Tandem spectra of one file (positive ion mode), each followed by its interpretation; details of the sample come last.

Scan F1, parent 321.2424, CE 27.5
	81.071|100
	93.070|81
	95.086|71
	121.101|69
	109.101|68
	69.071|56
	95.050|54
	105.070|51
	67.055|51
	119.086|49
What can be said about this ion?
Composition C20H33O3+; not identified further.
Peaks: 121.101 C9H13+; 119.086 C9H11+; 109.101 C8H13+; 105.070 C8H9+; 95.086 C7H11+; 95.050 C6H7O+; 93.070 C7H9+; 81.071 C6H9+; 69.071 C5H9+; 67.055 C5H7+

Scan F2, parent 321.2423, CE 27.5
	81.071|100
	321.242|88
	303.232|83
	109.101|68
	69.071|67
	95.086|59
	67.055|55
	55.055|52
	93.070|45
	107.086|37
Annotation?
Composition C20H33O3+; not identified further.
Peaks: 321.242 C20H33O3+ (precursor); 303.232 C20H31O2+ loss of H2O; 109.101 C8H13+; 107.086 C8H11+; 95.086 C7H11+; 93.070 C7H9+; 81.071 C6H9+; 69.071 C5H9+; 67.055 C5H7+; 55.055 C4H7+

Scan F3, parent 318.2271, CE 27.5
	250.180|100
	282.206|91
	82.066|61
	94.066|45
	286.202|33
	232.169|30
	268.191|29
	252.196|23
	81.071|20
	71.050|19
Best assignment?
C16H32NO5+; most likely C16H31NO5 as [M+H]+. No structure assigned.
Peaks: 286.202 C15H28NO4+ loss of CH4O; 282.206 C16H28NO3+ loss of 2 H2O; 268.191 C15H26NO3+ loss of CH6O2; 252.196 C15H26NO2+ loss of CH6O3; 250.180 C15H24NO2+ loss of CH8O3; 232.169 C15H22NO+ loss of CH10O4; 94.066 C6H8N+; 82.066 C5H8N+; 81.071 C6H9+; 71.050 C4H7O+

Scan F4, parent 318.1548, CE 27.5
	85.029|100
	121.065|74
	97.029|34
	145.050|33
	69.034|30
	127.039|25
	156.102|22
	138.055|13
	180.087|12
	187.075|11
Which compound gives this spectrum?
Composition C14H24NO7+; not identified further.
Peaks: 187.075 C12H11O2+; 180.087 C6H14NO5+; 156.102 C8H14NO2+; 145.050 C6H9O4+; 127.039 C6H7O3+; 121.065 C8H9O+; 97.029 C5H5O2+; 85.029 C4H5O2+; 69.034 C4H5O+

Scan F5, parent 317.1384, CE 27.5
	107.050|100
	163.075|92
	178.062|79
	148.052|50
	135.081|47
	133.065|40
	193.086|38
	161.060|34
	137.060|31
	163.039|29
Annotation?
C18H21O5+; most likely C18H20O5 as [M+H]+. No structure assigned.
Peaks: 193.086 C11H13O3+; 178.062 C10H10O3+•; 163.075 C10H11O2+; 163.039 C9H7O3+; 161.060 C10H9O2+; 148.052 C9H8O2+•; 137.060 C8H9O2+; 135.081 C9H11O+; 133.065 C9H9O+; 107.050 C7H7O+

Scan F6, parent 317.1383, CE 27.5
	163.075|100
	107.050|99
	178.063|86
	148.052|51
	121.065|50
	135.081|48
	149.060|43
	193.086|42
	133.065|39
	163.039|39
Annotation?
Composition C18H21O5+; not identified further.
Peaks: 193.086 C11H13O3+; 178.063 C10H10O3+•; 163.075 C10H11O2+; 163.039 C9H7O3+; 149.060 C9H9O2+; 148.052 C9H8O2+•; 135.081 C9H11O+; 133.065 C9H9O+; 121.065 C8H9O+; 107.050 C7H7O+

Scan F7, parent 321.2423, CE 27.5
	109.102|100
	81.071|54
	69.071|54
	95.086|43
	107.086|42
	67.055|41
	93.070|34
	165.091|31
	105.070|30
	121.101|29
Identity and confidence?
Composition C20H33O3+; not identified further.
Peaks: 165.091 C10H13O2+; 121.101 C9H13+; 109.102 C8H13+; 107.086 C8H11+; 105.070 C8H9+; 95.086 C7H11+; 93.070 C7H9+; 81.071 C6H9+; 69.071 C5H9+; 67.055 C5H7+

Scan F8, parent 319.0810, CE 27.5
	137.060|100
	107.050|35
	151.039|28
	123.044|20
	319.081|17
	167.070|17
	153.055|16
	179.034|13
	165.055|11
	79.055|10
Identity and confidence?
C16H15O7+; most likely C16H14O7 as [M+H]+. No structure assigned.
Peaks: 319.081 C16H15O7+ (precursor); 179.034 C9H7O4+; 167.070 C9H11O3+; 165.055 C9H9O3+; 153.055 C8H9O3+; 151.039 C8H7O3+; 137.060 C8H9O2+; 123.044 C7H7O2+; 107.050 C7H7O+; 79.055 C6H7+

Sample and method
Species named by the depositors: Indigofera bungeana
Instrument: Q Exactive
Dataset: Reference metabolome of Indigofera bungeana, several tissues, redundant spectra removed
